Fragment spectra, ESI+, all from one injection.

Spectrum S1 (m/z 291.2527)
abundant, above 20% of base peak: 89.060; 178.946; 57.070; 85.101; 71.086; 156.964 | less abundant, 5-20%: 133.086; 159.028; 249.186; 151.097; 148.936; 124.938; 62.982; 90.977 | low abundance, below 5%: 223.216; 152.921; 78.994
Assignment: C16H35O4+; most likely C16H34O4 as [M+H]+. No structure assigned. (p = 0.99). RT 1194 s.
Assigned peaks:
m/z 57.070 C4H9+
m/z 71.086 C5H11+
m/z 85.101 C6H13+
m/z 151.097 C6H15O4+
Ranked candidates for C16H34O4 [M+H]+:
0.43 2-[2-(2-decoxyethoxy)ethoxy]ethanol, CCCCCCCCCCOCCOCCOCCO
0.57 not listed

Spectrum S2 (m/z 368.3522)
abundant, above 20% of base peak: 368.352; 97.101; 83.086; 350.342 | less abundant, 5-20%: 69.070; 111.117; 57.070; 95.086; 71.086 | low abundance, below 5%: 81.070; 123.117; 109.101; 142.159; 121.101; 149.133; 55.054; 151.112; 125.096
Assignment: Composition C23H46NO2+; not identified further. (p = 0.99). RT 1139 s.
Assigned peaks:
m/z 55.054 C4H7+
m/z 57.070 C4H9+
m/z 69.070 C5H9+
m/z 71.086 C5H11+
m/z 81.070 C6H9+
m/z 83.086 C6H11+
m/z 95.086 C7H11+
m/z 97.101 C7H13+
m/z 109.101 C8H13+
m/z 111.117 C8H15+
m/z 121.101 C9H13+
m/z 123.117 C9H15+
m/z 125.096 C8H13O+
m/z 142.159 C9H20N+
m/z 149.133 C11H17+
m/z 151.112 C10H15O+
m/z 350.342 C23H44NO+ loss of H2O
m/z 368.352 C23H46NO2+ precursor

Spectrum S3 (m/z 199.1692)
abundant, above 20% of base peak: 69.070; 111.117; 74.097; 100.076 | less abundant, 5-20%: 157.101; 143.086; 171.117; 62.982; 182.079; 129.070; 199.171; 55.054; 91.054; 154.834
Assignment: Composition C12H23O2+; not identified further. (p = 0.98). RT 1183 s.
Assigned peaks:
m/z 55.054 C4H7+
m/z 69.070 C5H9+
m/z 91.054 C7H7+
m/z 111.117 C8H15+ loss of C4H8O2
m/z 199.171 C12H23O2+ precursor
Ranked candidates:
0.12 CC(C)C(=O)OCC(C)(C)C(O)C(C)C as [M+H-H2O]+
0.03 [(E)-6-methylhept-4-enyl] 2-methylpropanoate, CC(C)C=CCCCOC(=O)C(C)C as [M+H]+
0.85 not listed

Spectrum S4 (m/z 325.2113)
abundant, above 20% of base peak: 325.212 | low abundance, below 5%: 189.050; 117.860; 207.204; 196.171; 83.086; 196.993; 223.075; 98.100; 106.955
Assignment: Not annotated. RT 1302 s.

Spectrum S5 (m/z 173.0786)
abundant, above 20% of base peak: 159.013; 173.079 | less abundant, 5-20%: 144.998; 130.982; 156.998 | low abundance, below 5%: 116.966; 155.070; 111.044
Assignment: Not annotated. RT 1122 s.

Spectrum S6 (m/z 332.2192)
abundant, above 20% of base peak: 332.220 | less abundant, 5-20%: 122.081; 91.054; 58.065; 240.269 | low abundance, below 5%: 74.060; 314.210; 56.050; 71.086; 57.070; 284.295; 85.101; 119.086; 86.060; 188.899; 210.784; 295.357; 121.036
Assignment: Composition C18H31NNaO3+; not identified further. This ion alone may not settle the call. (p = 0.93). RT 1113 s.
Assigned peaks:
m/z 56.050 C3H6N+
m/z 57.070 C4H9+
m/z 58.065 C3H8N+
m/z 71.086 C5H11+
m/z 74.060 C3H8NO+
m/z 85.101 C6H13+
m/z 86.060 C4H8NO+
m/z 91.054 C7H7+
m/z 119.086 C9H11+
m/z 122.081 C4H12NO3+
m/z 314.210 C18H29NNaO2+ loss of H2O
m/z 332.220 C18H31NNaO3+ precursor

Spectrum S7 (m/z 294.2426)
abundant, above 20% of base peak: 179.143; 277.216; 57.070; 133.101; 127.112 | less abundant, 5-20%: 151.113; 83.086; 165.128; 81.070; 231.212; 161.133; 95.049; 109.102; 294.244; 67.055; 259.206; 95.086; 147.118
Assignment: Composition C18H32NO2+; not identified further. (p = 1.00). RT 1088 s.
Assigned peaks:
m/z 57.070 C4H9+
m/z 67.055 C5H7+
m/z 81.070 C6H9+
m/z 83.086 C6H11+
m/z 95.049 C6H7O+
m/z 95.086 C7H11+
m/z 109.102 C8H13+
m/z 127.112 C8H15O+
m/z 133.101 C10H13+
m/z 147.118 C11H15+
m/z 151.113 C10H15O+
m/z 161.133 C12H17+
m/z 165.128 C11H17O+
m/z 179.143 C12H19O+
m/z 231.212 C17H27+ loss of CH5NO2
m/z 259.206 C18H27O+ loss of H2O + NH3
m/z 277.216 C18H29O2+ loss of NH3
m/z 294.244 C18H32NO2+ precursor

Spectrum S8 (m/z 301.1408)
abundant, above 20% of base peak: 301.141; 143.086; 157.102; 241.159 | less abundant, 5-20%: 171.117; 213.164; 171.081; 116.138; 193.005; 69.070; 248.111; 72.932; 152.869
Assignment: C16H22NaO4+; most likely C16H22O4 as [M+Na]+. No structure assigned. This ion alone may not settle the call. (p = 0.90). RT 1169 s.
Assigned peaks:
m/z 69.070 C5H9+
m/z 143.086 C11H11+
m/z 157.102 C12H13+
m/z 171.081 C12H11O+
m/z 171.117 C13H15+
m/z 301.141 C16H22NaO4+ precursor

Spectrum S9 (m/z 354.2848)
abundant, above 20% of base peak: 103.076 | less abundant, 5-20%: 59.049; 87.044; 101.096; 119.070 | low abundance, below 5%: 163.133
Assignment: C17H40NO6+; most likely C17H36O6 as [M+NH4]+. No structure assigned. (p = 0.95). RT 1106 s.
Assigned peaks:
m/z 59.049 C3H7O+
m/z 87.044 C4H7O2+
m/z 101.096 C6H13O+
m/z 103.076 C5H11O2+
m/z 119.070 C5H11O3+
Ranked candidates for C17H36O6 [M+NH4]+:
0.42 CCCCOCCOCCOCOCCOCCOCCCC
0.58 not listed

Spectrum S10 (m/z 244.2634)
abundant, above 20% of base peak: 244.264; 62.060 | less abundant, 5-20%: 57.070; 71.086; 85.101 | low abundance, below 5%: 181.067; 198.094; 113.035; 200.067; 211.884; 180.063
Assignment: C15H34NO+; most likely C15H33NO as [M+H]+. No structure assigned. (p = 0.98). RT 1065 s.
Assigned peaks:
m/z 57.070 C4H9+
m/z 62.060 C2H8NO+
m/z 71.086 C5H11+
m/z 85.101 C6H13+
m/z 244.264 C15H34NO+ precursor
Ranked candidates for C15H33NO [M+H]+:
0.16 2-(tridecan-2-ylamino)ethanol, CCCCCCCCCCCC(C)NCCO
0.84 not listed

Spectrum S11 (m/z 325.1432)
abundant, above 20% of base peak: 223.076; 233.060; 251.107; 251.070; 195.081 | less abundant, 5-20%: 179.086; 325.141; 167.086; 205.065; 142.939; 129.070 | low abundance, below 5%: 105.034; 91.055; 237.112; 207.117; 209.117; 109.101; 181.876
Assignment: C20H21O4+; most likely C20H20O4 as [M+H]+. No structure assigned. (p = 0.97). RT 1098 s.
Assigned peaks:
m/z 129.070 C10H9+
m/z 167.086 C13H11+
m/z 179.086 C14H11+
m/z 195.081 C14H11O+
m/z 205.065 C15H9O+
m/z 223.076 C15H11O2+
m/z 251.070 C16H11O3+ loss of C4H10O
m/z 251.107 C17H15O2+ loss of C3H6O2
m/z 325.141 C20H21O4+ precursor
Ranked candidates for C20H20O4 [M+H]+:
0.34 diethyl (E)-2,3-diphenylbut-2-enedioate, CCOC(=O)C(=C(C(=O)OCC)c1ccccc1)c1ccccc1
0.66 not listed

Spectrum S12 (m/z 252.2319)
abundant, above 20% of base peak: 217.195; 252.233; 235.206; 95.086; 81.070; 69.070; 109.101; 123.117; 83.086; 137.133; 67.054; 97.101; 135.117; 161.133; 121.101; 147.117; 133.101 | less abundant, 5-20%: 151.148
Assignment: Composition C16H30NO+; not identified further. (p = 1.00). RT 1113 s.
Assigned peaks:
m/z 67.054 C5H7+
m/z 69.070 C5H9+
m/z 81.070 C6H9+
m/z 83.086 C6H11+
m/z 95.086 C7H11+
m/z 97.101 C7H13+
m/z 109.101 C8H13+
m/z 121.101 C9H13+
m/z 123.117 C9H15+
m/z 133.101 C10H13+
m/z 135.117 C10H15+
m/z 137.133 C10H17+
m/z 151.148 C11H19+
m/z 217.195 C16H25+ loss of H2O + NH3
m/z 235.206 C16H27O+ loss of NH3
m/z 252.233 C16H30NO+ precursor

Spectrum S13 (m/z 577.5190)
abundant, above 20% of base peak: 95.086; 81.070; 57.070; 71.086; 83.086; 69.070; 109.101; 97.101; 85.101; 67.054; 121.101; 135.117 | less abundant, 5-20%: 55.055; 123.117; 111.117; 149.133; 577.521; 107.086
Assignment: Ion formula probably C37H69O4+. RT 1355 s.
Assigned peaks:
m/z 55.055 C4H7+
m/z 57.070 C4H9+
m/z 67.054 C5H7+
m/z 69.070 C5H9+
m/z 71.086 C5H11+
m/z 81.070 C6H9+
m/z 83.086 C6H11+
m/z 85.101 C6H13+
m/z 95.086 C7H11+
m/z 97.101 C7H13+
m/z 107.086 C8H11+
m/z 109.101 C8H13+
m/z 111.117 C8H15+
m/z 121.101 C9H13+
m/z 123.117 C9H15+
m/z 135.117 C10H15+
m/z 149.133 C11H17+
m/z 577.521 C37H69O4+ precursor

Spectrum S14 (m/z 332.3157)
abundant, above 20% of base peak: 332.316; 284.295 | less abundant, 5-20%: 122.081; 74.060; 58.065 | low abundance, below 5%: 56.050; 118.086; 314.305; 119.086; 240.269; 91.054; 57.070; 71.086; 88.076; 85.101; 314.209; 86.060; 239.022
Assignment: Composition C19H42NO3+; not identified further. Likely class: Organonitrogen compounds. (p = 0.97). RT 1117 s.
Assigned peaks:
m/z 56.050 C3H6N+
m/z 57.070 C4H9+
m/z 58.065 C3H8N+
m/z 71.086 C5H11+
m/z 74.060 C3H8NO+
m/z 85.101 C6H13+
m/z 88.076 C4H10NO+
m/z 91.054 C7H7+
m/z 118.086 C5H12NO2+
m/z 119.086 C9H11+
m/z 122.081 C4H12NO3+
m/z 240.269 C16H34N+ loss of C3H8O3
m/z 284.295 C18H38NO+ loss of CH4O2
m/z 314.305 C19H40NO2+ loss of H2O
m/z 332.316 C19H42NO3+ precursor
Ranked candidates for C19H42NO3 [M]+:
0.14 CCCCCCCCCCCCCCC[N+](O)(CCO)CCO (in silico)
0.86 not listed

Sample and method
Acquired on: Q Exactive HF
Preparation in this study: 1 L river water, solid-phase extraction on HLB disks, eluted with organic solvents, dried and resuspended in acetonitrile/water 10:90. LC-HRMS on Q Exactive HF, positive mode.
Study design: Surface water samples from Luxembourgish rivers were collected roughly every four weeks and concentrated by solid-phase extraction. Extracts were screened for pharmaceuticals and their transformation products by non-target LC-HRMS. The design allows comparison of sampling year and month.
Method: LC-HRMS Q Exactive HF, positive mode
Setting: river, Luxembourg monitoring
Extract: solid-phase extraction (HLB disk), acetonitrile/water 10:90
Material: river surface water
Data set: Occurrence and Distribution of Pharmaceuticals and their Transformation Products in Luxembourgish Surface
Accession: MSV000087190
